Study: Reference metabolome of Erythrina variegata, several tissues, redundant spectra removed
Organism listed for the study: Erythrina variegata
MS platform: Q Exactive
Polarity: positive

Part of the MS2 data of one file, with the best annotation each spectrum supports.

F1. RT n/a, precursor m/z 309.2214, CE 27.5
67.0551  366 C5H7+ | 79.0550  359 C6H7+ | 81.0706  535 C6H9+ | 91.0549  460 C7H7+ | 93.0705  802 C7H9+ | 95.0497  568 C6H7O+ | 95.0861  462 C7H11+ | 105.0704  884 C8H9+ | 107.0860  394 C8H11+ | 119.0859  708 C9H11+ (loss of C13H18O) | 121.1015  999 C9H13+ (loss of C13H16O) | 131.0858  393 C10H11+ (loss of C12H18O) | 133.1013  428 C10H13+ (loss of C12H16O) | 143.0858  316 C11H11+ (loss of C11H18O) | 145.1013  524 C11H13+ (loss of C11H16O) | 157.1014  384 C12H13+ (loss of C10H16O) | 159.1171  470 C12H15+ (loss of C10H14O) | 309.2211  827 precursor
ID: Composition C22H29O+; not identified further. Confidence 0.97.

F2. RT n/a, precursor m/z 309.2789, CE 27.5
55.0551  270 C4H7+ | 67.0551  485 C5H7+ | 69.0707  447 C5H9+ | 79.0550  306 C6H7+ | 81.0706  999 C6H9+ | 83.0863  326 C6H11+ | 93.0705  450 C7H9+ | 95.0861  976 C7H11+ | 105.0704  324 C8H9+ | 107.0860  337 C8H11+ | 109.1017  539 C8H13+ | 119.0860  261 C9H11+ (loss of C11H26O2) | 121.1016  294 C9H13+ (loss of C11H24O2) | 123.1172  237 C9H15+ (loss of C11H22O2) | 147.1169  288 C11H15+ (loss of C9H22O2) | 273.2579  416 C20H33+ (loss of 2 H2O) | 291.2687  290 C20H35O+ (loss of H2O) | 309.2790  302 precursor
ID: Composition C20H37O2+; not identified further. Confidence 1.00.

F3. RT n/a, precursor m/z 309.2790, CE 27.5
55.0551  200 C4H7+ | 59.0501  162 C3H7O+ | 67.0551  372 C5H7+ | 69.0708  311 C5H9+ | 81.0706  999 C6H9+ | 85.0655  342 C5H9O+ | 93.0705  343 C7H9+ | 95.0861  826 C7H11+ | 99.0810  240 C6H11O+ | 107.0860  320 C8H11+ | 109.1016  653 C8H13+ | 121.1015  266 C9H13+ (loss of C11H24O2) | 123.1172  315 C9H15+ (loss of C11H22O2) | 135.1170  183 C10H15+ (loss of C10H22O2) | 149.1328  299 C11H17+ (loss of C9H20O2) | 163.1482  202 C12H19+ (loss of C8H18O2) | 291.2682  267 C20H35O+ (loss of H2O) | 309.2793  347 precursor
ID: Composition C20H37O2+; not identified further. Confidence 1.00.

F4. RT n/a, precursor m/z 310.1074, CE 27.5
72.0816  46 | 81.0707  36 | 172.0395  47 C10H6NO2+ (loss of C8H10O2) | 192.0811  43 C14H10N+ (loss of C4H6O4) | 196.0762  38 | 220.0758  150 C15H10NO+ (loss of C3H6O3) | 248.0709  138 C16H10NO2+ (loss of C2H6O2) | 250.0864  350 C16H12NO2+ (loss of C2H4O2) | 252.0659  38 | 260.0709  89 C17H10NO2+ (loss of CH6O2) | 261.0785  111 C17H11NO2+• | 266.0817  39 | 267.0893  41 | 276.0654  73 C17H10NO3+ (loss of CH6O) | 278.0813  999 C17H12NO3+ (loss of CH4O) | 282.1135  45 C17H16NO3+ (loss of CO) | 310.1075  976 precursor
ID: C18H16NO4+; most likely C18H15NO4 as [M+H]+. No structure assigned. Confidence 0.84.
Candidates for C18H15NO4 [M+H]+, with the chance of each: Crystamidine, COC1C=CC2=CC(=O)N3C=Cc4cc5c(cc4C23C1)OCO5, p=0.44 | none of these, p=0.56

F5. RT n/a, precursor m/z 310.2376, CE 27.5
67.0551  932 C5H7+ | 69.0707  164 C5H9+ | 79.0549  369 C6H7+ | 81.0706  753 C6H9+ | 91.0548  204 C7H7+ | 93.0705  500 C7H9+ | 95.0861  305 C7H11+ | 105.0704  139 C8H9+ | 107.0858  206 C8H11+ | 117.0703  185 C9H9+ (loss of C9H23NO3) | 120.0814  118 C8H10N+ (loss of C10H22O3) | 135.1171  129 C10H15+ (loss of C8H17NO3) | 149.1328  133 C11H17+ (loss of C7H15NO3) | 150.1280  175 C10H16N+ (loss of C8H16O3) | 159.1172  129 C12H15+ (loss of C6H17NO3) | 176.1436  129 C12H18N+ (loss of C6H14O3) | 222.1490  999 C13H20NO2+ (loss of C5H12O) | 292.2270  792 C18H30NO2+ (loss of H2O)
ID: Composition C18H32NO3+; not identified further. Confidence 0.99.

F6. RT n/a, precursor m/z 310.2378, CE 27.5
55.0551  734 C4H7+ | 67.0551  999 C5H7+ | 69.0708  175 C5H9+ | 79.0549  308 C6H7+ | 80.0502  306 C5H6N+ | 81.0706  759 C6H9+ | 82.0660  162 C5H8N+ | 83.0863  285 C6H11+ | 91.0548  163 C7H7+ | 94.0657  254 C6H8N+ | 97.1017  597 C7H13+ | 105.0703  155 C8H9+ | 107.0860  128 C8H11+ | 125.0964  579 C8H13O+ (loss of C10H19NO2) | 143.1067  116 C8H15O2+ (loss of C10H17NO) | 150.1279  879 C10H16N+ (loss of C8H16O3) | 292.2273  673 C18H30NO2+ (loss of H2O) | 310.2376  190 precursor
ID: Composition C18H32NO3+; not identified further. Confidence 1.00.

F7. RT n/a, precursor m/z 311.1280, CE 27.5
105.0704  102 C8H9+ | 122.0366  104 C7H6O2+• | 137.0599  999 C8H9O2+ (loss of C11H10O2) | 159.0806  96 C11H11O+ (loss of C8H8O3) | 161.0599  185 C10H9O2+ (loss of C9H10O2) | 187.0755  303 C12H11O2+ (loss of C7H8O2) | 190.0779  253 C15H10+• | 191.0857  508 C15H11+ (loss of C4H8O4) | 218.0726  158 C16H10O+• | 219.0807  679 C16H11O+ (loss of C3H8O3) | 236.0835  158 C16H12O2+• | 247.0757  286 C17H11O2+ (loss of C2H8O2) | 251.1071  986 C17H15O2+ (loss of C2H4O2) | 264.0784  88 | 279.1022  796 C18H15O3+ (loss of CH4O) | 281.0809  89 C17H13O4+ (loss of C2H6) | 296.1050  131 C18H16O4+• | 311.1283  882 precursor
ID: Composition C19H19O4+; not identified further. Confidence 1.00.

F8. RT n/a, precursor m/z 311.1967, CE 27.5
93.0706  73 C7H9+ | 108.0813  615 C7H10N+ | 121.0889  58 | 122.0968  104 C8H12N+ (loss of C8H15NO4) | 135.1169  92 C10H15+ (loss of C6H12N2O4) | 150.1279  180 C10H16N+ (loss of C6H11NO4) | 151.1360  50 | 152.1436  43 C10H18N+ (loss of C6H9NO4) | 164.1437  233 C11H18N+ (loss of C5H9NO4) | 165.0789  167 C9H11NO2+• | 208.1334  266 C12H18NO2+ (loss of C4H9NO2) | 210.1490  110 C12H20NO2+ (loss of C4H7NO2) | 221.1653  51 C13H21N2O+ (loss of C3H6O3) | 223.1806  120 C13H23N2O+ (loss of C3H4O3) | 250.1445  114 C14H20NO3+ (loss of C2H7NO) | 267.1706  999 C14H23N2O3+ (loss of C2H4O) | 269.1872  51 C14H25N2O3+ (loss of C2H2O) | 311.1967  905 precursor
ID: Tentative composition C16H27N2O4+. Confidence 0.81.

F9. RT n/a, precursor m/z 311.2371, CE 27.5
67.0552  414 C5H7+ | 69.0707  558 C5H9+ | 79.0551  358 C6H7+ | 81.0707  440 C6H9+ | 91.0547  417 C7H7+ | 93.0705  999 C7H9+ | 95.0498  683 C6H7O+ | 95.0861  781 C7H11+ | 105.0705  690 C8H9+ | 107.0860  480 C8H11+ | 109.1018  404 C8H13+ | 119.0858  625 C9H11+ (loss of C13H20O) | 121.1016  509 C9H13+ (loss of C13H18O) | 133.1015  513 C10H13+ (loss of C12H18O) | 159.1172  580 C12H15+ (loss of C10H16O) | 209.1167  363 | 237.1134  422 | 311.2350  460 precursor
ID: Composition C22H31O+; not identified further. Confidence 0.99.
Candidates, with the chance of each: Desogestrel, C#CC1(O)CCC2C3CCC4=CCCCC4C3C(=C)CC21CC as [M+H]+, p=0.07 | CC(C=CC=C(C)C1=CC2=C(C)CCCC2(C)CCC1)=CC=O as [M+H]+, p=0.07 | CC(C=CC=C(C)C1=CC2=C(CCC1)CCCC2(C)C)=CC=O as [M+H]+, p=0.06 | CC12Cc3cocc3CC1CCC1C2CCC2(C)C1CCC2(C)O as [M+H-H2O]+, p=0.04 | none of these, p=0.76

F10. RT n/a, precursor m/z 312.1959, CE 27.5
91.0549  369 C7H7+ | 109.0653  24 | 118.0654  53 C8H8N+ (loss of C12H18O2) | 119.0495  223 C8H7O+ (loss of C12H19NO) | 137.0598  639 C8H9O2+ (loss of C12H17N) | 176.1435  750 C12H18N+ (loss of C8H8O2) | 312.1958  999 precursor
ID: Composition C20H26NO2+; not identified further. Confidence 0.99.

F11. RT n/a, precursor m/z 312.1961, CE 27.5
91.0548  413 C7H7+ | 118.0655  52 C8H8N+ (loss of C12H18O2) | 119.0495  247 C8H7O+ (loss of C12H19NO) | 137.0598  655 C8H9O2+ (loss of C12H17N) | 176.1435  760 C12H18N+ (loss of C8H8O2) | 312.1957  999 precursor
ID: Composition C20H26NO2+; not identified further. Confidence 0.99.

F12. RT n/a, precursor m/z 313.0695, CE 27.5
119.0494  16 C8H7O+ (loss of C9H6O5) | 121.0287  50 C7H5O2+ (loss of C10H8O4) | 145.0284  17 C9H5O2+ (loss of C8H8O4) | 149.0235  37 C8H5O3+ (loss of C9H8O3) | 151.0754  18 | 167.0341  50 C8H7O4+ (loss of C9H6O2) | 177.0184  23 C9H5O4+ (loss of C8H8O2) | 179.0855  19 C14H11+ (loss of C3H2O6) | 195.0290  30 C9H7O5+ (loss of C8H6O) | 206.0966  34 | 229.0496  16 C13H9O4+ (loss of C4H4O2) | 239.0705  22 C15H11O3+ (loss of C2H2O3) | 267.0653  107 C16H11O4+ (loss of CH2O2) | 270.0523  45 C15H10O5+• | 283.0602  92 C16H11O5+ (loss of CH2O) | 284.0679  136 C16H12O5+• | 295.0601  72 C17H11O5+ (loss of H2O) | 313.0705  999 precursor
ID: C17H13O6+; most likely C17H12O6 as [M+H]+. No structure assigned. Class: Flavonoids. Confidence 0.94.

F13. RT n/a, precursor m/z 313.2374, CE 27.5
55.0551  265 C4H7+ | 67.0551  443 C5H7+ | 69.0707  158 C5H9+ | 71.0863  292 C5H11+ | 79.0550  184 C6H7+ | 81.0706  342 C6H9+ | 83.0862  183 C6H11+ | 93.0705  214 C7H9+ | 95.0861  205 C7H11+ | 97.1018  217 C7H13+ | 99.0809  224 C6H11O+ | 107.0859  216 C8H11+ | 109.1015  199 C8H13+ | 141.1275  509 | 169.1223  200 C10H17O2+ (loss of C8H16O2) | 189.1124  227 C9H17O4+ (loss of C9H16) | 277.2164  609 C18H29O2+ (loss of 2 H2O) | 295.2270  999 C18H31O3+ (loss of H2O)
ID: Level 3: related to FA 18:2;O, with +O (+15.9949 Da). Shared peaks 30, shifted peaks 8. Formula C18H32O4, [M+H]+. The link is tentative.

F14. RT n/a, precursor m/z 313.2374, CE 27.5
55.0551  215 C4H7+ | 67.0551  466 C5H7+ | 69.0708  162 C5H9+ | 71.0864  345 C5H11+ | 79.0550  195 C6H7+ | 81.0706  343 C6H9+ | 83.0862  211 C6H11+ | 93.0705  284 C7H9+ | 97.1018  202 C7H13+ | 99.0810  261 C6H11O+ | 107.0860  190 C8H11+ | 109.1016  222 C8H13+ | 141.1275  506 C9H17O+ (loss of C9H16O3) | 169.1226  226 C10H17O2+ (loss of C8H16O2) | 189.1124  199 | 277.2164  553 C18H29O2+ (loss of 2 H2O) | 282.1483  173 | 295.2270  999 C18H31O3+ (loss of H2O)
ID: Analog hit: FA 18:3;O | [M+H]+ | delta +18.0106 | +H2O. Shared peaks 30, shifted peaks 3. That gives C18H33O4+. The link is tentative.

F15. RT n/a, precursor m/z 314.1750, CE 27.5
206.0961  35 | 235.0759  44 | 236.1071  81 C16H14NO+ (loss of C3H10O2) | 238.1225  64 C16H16NO+ (loss of C3H8O2) | 250.0990  73 | 250.1236  88 C17H16NO+ (loss of C2H8O2) | 251.1308  94 | 252.1023  48 C16H14NO2+ (loss of C3H10O) | 264.1021  63 | 265.1235  50 C18H17O2+ (loss of CH7NO) | 266.1177  268 C17H16NO2+ (loss of C2H8O) | 267.1253  58 | 282.1147  60 | 282.1488  999 C18H20NO2+ (loss of CH4O) | 314.1743  247 precursor
ID: Composition C19H24NO3+; not identified further. Confidence 1.00.

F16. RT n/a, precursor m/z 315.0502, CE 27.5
98.9758  16 | 131.0129  20 | 216.0416  27 | 227.0347  16 | 239.1197  20 | 244.0369  197 C13H8O5+• | 255.0290  81 | 259.0602  37 C14H11O5+ (loss of C2O2) | 267.1212  24 | 271.0239  30 | 272.0317  53 C14H8O6+• | 283.0239  499 | 283.1518  86 | 287.0552  89 C15H11O6+ (loss of CO) | 300.0266  181 C15H8O7+• | 315.0498  999 precursor
ID: Composition C16H11O7+; not identified further. Confidence 1.00.

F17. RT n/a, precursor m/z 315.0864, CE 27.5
134.0363  47 C8H6O2+• | 138.0313  29 C7H6O3+• | 166.0262  35 C8H6O4+• | 167.0341  126 C8H7O4+ (loss of C9H8O2) | 184.0364  21 | 212.0472  17 | 216.0783  18 | 227.0701  32 C14H11O3+ (loss of C3H4O3) | 240.0418  36 C14H8O4+• | 243.0653  131 C14H11O4+ (loss of C3H4O2) | 244.0732  47 C14H12O4+• | 255.0653  106 C15H11O4+ (loss of C2H4O2) | 271.0605  22 C15H11O5+ (loss of C2H4O) | 283.0602  144 C16H11O5+ (loss of CH4O) | 283.1517  22 | 299.0550  34 C16H11O6+ (loss of CH4) | 300.0628  255 C16H12O6+• | 315.0862  999 precursor
ID: C17H14O6, seen as [M+H]+. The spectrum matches Odoratin, Oc1cc2occ(-c3ccc(OC)c(O)c3)c(=O)c2cc1OC (MSI level 2).

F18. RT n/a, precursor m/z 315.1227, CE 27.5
79.0550  39 | 109.0653  133 C7H9O+ | 137.0598  999 C8H9O2+ (loss of C10H10O3) | 161.0599  112 C10H9O2+ (loss of C8H10O3) | 167.0705  259 C9H11O3+ (loss of C9H8O2) | 315.1222  132 precursor
ID: C18H19O5+; most likely C18H18O5 as [M+H]+. No structure assigned. Confidence 0.87.

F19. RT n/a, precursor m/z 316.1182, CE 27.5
85.0290  34 | 91.0549  76 C7H7+ | 119.0495  36 | 137.0598  377 C8H9O2+ (loss of C9H9NO3) | 154.0865  96 C8H12NO2+ (loss of C9H6O3) | 167.0732  68 | 168.0810  34 | 182.0966  152 C13H12N+ (loss of C4H6O5) | 192.0806  50 C14H10N+ (loss of C3H8O5) | 210.0915  169 C14H12NO+ (loss of C3H6O4) | 212.1069  41 C14H14NO+ (loss of C3H4O4) | 238.0862  178 C15H12NO2+ (loss of C2H6O3) | 242.0447  58 C13H8NO4+ (loss of C4H10O) | 284.0918  999 C16H14NO4+ (loss of CH4O) | 316.1176  98 precursor
ID: Tentative composition C17H18NO5+. Confidence 0.68.
Candidates for C17H17NO5 [M+H]+, with the chance of each: methyl 2-{[(4-methoxyphenoxy)acetyl]amino}benzoate, COC(=O)c1ccccc1NC(=O)COc1ccc(OC)cc1, p=0.15 | none of these, p=0.85

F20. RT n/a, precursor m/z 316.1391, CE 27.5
85.0291  84 C4H5O2+ | 91.0549  126 C7H7+ | 119.0496  97 C8H7O+ (loss of C6H15NO6) | 137.0598  999 C8H9O2+ (loss of C6H13NO5) | 154.0863  232 C8H12NO2+ (loss of C6H10O5) | 316.1389  74 precursor
ID: Composition C14H22NO7+; not identified further. Class: Organooxygen compounds. Confidence 1.00.

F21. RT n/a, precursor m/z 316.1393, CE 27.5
85.0290  93 C4H5O2+ | 91.0548  132 C7H7+ | 97.0289  32 | 119.0495  99 C8H7O+ (loss of C6H15NO6) | 136.0757  33 | 137.0598  999 C8H9O2+ (loss of C6H13NO5) | 154.0863  236 C8H12NO2+ (loss of C6H10O5) | 316.1377  82 precursor
ID: Composition C14H22NO7+; not identified further. Class: Organooxygen compounds. Confidence 1.00.

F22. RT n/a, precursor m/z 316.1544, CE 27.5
58.0660  296 C3H8N+ | 71.0737  12 | 91.0547  12 | 115.0546  53 C9H7+ | 123.0443  312 C7H7O2+ (loss of C11H15NO2) | 133.0649  10 | 135.0439  16 C8H7O2+ (loss of C10H15NO2) | 137.0599  49 C8H9O2+ (loss of C10H13NO2) | 143.0493  121 C10H7O+ (loss of C8H15NO3) | 161.0598  139 C10H9O2+ (loss of C8H13NO2) | 163.0750  17 C10H11O2+ (loss of C8H11NO2) | 180.1018  10 | 207.0802  11 | 225.0916  12 | 253.0860  18 C16H13O3+ (loss of C2H9NO) | 271.0967  61 C16H15O4+ (loss of C2H7N) | 273.1123  12 | 316.1544  999 precursor
ID: C18H22NO4+; most likely C18H22NO4 as [M]+. No structure assigned. Confidence 0.95.
Candidates for C18H22NO4 [M]+, with the chance of each: C[N+]1(C)CCc2cc(O)c(O)cc2C1Cc1ccc(O)c(O)c1, p=0.48 | none of these, p=0.52

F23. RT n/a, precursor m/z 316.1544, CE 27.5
137.0598  35 C8H9O2+ (loss of C10H13NO2) | 143.0492  24 | 178.0870  55 C10H12NO2+ (loss of C8H10O2) | 179.0860  22 | 206.0964  20 | 207.0804  28 C15H11O+ (loss of C3H11NO3) | 213.0784  58 | 214.0863  20 | 226.0844  42 | 250.0862  27 C16H12NO2+ (loss of C2H10O2) | 251.0923  25 | 252.1017  41 C16H14NO2+ (loss of C2H8O2) | 266.1179  126 C17H16NO2+ (loss of CH6O2) | 267.1254  62 C17H17NO2+• | 268.1327  25 C17H18NO2+ (loss of CH4O2) | 284.1282  27 C17H18NO3+ (loss of CH4O) | 298.1440  608 C18H20NO3+ (loss of H2O) | 316.1545  999 precursor
ID: C18H22NO4+; most likely C18H21NO4 as [M+H]+. No structure assigned. Confidence 0.85.

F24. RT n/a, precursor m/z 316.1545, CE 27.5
115.0546  69 C9H7+ | 137.0599  329 C8H9O2+ (loss of C10H13NO2) | 143.0494  187 C10H7O+ (loss of C8H15NO3) | 163.0627  52 | 175.0757  145 C11H11O2+ (loss of C7H11NO2) | 178.0865  701 C10H12NO2+ (loss of C8H10O2) | 179.0860  35 C14H11+ (loss of C4H11NO4) | 207.0809  48 C15H11O+ (loss of C3H11NO3) | 213.0788  39 | 226.0855  37 | 239.1084  29 | 251.0938  29 | 266.1176  83 | 267.1021  30 C17H15O3+ (loss of CH7NO) | 267.1259  29 | 298.1440  485 | 299.1275  132 C18H19O4+ (loss of NH3) | 316.1545  999 precursor
ID: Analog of Reticuline (COc1ccc(CC2c3cc(O)c(OC)cc3CCN2C)cc1O); mass difference -14.0157, -CH2. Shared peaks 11, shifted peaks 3. Ion C18H22NO4+, neutral C18H21NO4. Treat the relationship as a lead only.

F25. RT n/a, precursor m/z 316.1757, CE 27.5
60.0453  999 C2H6NO+ | 81.0706  402 C6H9+ | 88.0399  185 C3H6NO2+ | 91.0548  158 C7H7+ | 93.0706  142 C7H9+ | 105.0704  174 C8H9+ | 106.0504  822 C3H8NO3+ | 119.0857  146 C9H11+ (loss of C6H15NO6) | 121.0651  622 C8H9O+ (loss of C7H17NO5) | 147.1169  292 C11H15+ (loss of C4H11NO6) | 152.1435  264 C10H18N+ (loss of C5H8O6) | 164.0709  198 C9H10NO2+ (loss of C6H16O4) | 165.1278  143 C11H17O+ (loss of C4H9NO5) | 234.1493  174 C14H20NO2+ (loss of CH6O4) | 252.1599  322 C14H22NO3+ (loss of CH2O2 + H2O) | 272.2010  771 | 280.1545  179 C15H22NO4+ (loss of 2 H2O) | 298.1678  546
ID: C15H26NO6+; most likely C15H25NO6 as [M+H]+. No structure assigned. Confidence 0.94.

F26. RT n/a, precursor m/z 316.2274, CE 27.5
91.0549  32 C7H7+ | 93.0705  76 C7H9+ | 103.0546  39 C8H7+ | 121.0651  681 C8H9O+ (loss of C12H21NO) | 152.1435  277 C10H18N+ (loss of C10H12O2) | 218.1181  41 C13H16NO2+ (loss of C7H14) | 272.2009  794 C18H26NO+ (loss of C2H4O) | 316.2272  999 precursor
ID: Composition C20H30NO2+; not identified further. Confidence 0.98.

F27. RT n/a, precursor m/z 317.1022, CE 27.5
67.0551  35 | 95.0497  61 C6H7O+ | 123.0443  999 C7H7O2+ (loss of C10H10O4) | 147.0442  59 C9H7O2+ (loss of C8H10O4) | 183.0654  93 C9H11O4+ (loss of C8H6O2) | 317.1020  105 precursor
ID: C17H17O6+; most likely C17H16O6 as [M+H]+. No structure assigned. Confidence 0.86.
Candidates for C17H16O6 [M+H]+, with the chance of each: Cc1c(O)cc(O)c2c1OCC(Cc1ccc(O)cc1O)C2=O, p=0.20 | COc1cc2c(c(O)c1C)C(=O)C(c1ccc(O)cc1O)CO2, p=0.03 | none of these, p=0.77

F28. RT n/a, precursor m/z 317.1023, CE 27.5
107.0495  46 C7H7O+ | 123.0445  35 C7H7O2+ (loss of C10H10O4) | 125.0601  70 C7H9O2+ (loss of C10H8O4) | 135.0442  91 C8H7O2+ (loss of C9H10O4) | 138.0313  48 | 141.0549  31 C7H9O3+ (loss of C10H8O3) | 153.0547  999 C8H9O3+ (loss of C9H8O3) | 163.0392  46 | 177.0548  149 C10H9O3+ (loss of C7H8O3) | 193.0499  32 | 289.1069  34 C16H17O5+ (loss of CO) | 317.1021  138 precursor
ID: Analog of Loureirin D (COc1cc(O)cc(O)c1CCC(=O)c1ccc(O)cc1); mass difference +27.9949, +CO. 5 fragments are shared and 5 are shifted. Ion C17H17O6+, neutral C17H16O6. The scaffold is a hypothesis.

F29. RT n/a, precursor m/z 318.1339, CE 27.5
156.0813  115 C11H10N+ (loss of C6H10O5) | 168.0810  224 C12H10N+ (loss of C5H10O5) | 169.0891  142 C12H11N+• | 170.0964  194 C12H12N+ (loss of C5H8O5) | 184.1123  261 C13H14N+ (loss of C4H6O5) | 186.0917  210 C12H12NO+ (loss of C5H8O4) | 194.0967  175 C14H12N+ (loss of C3H8O5) | 196.1127  140 C14H14N+ (loss of C3H6O5) | 198.0917  691 C13H12NO+ (loss of C4H8O4) | 212.1073  429 C14H14NO+ (loss of C3H6O4) | 222.0917  218 C15H12NO+ (loss of C2H8O4) | 224.1071  228 C15H14NO+ (loss of C2H6O4) | 240.1022  681 C15H14NO2+ (loss of C2H6O3) | 241.1096  127 C15H15NO2+• | 242.1180  115 C15H16NO2+ (loss of C2H4O3) | 268.0971  200 C16H14NO3+ (loss of CH6O2) | 286.1077  999 C16H16NO4+ (loss of CH4O) | 318.1340  610 precursor
ID: C17H20NO5+; most likely C17H19NO5 as [M+H]+. No structure assigned. Confidence 0.92.
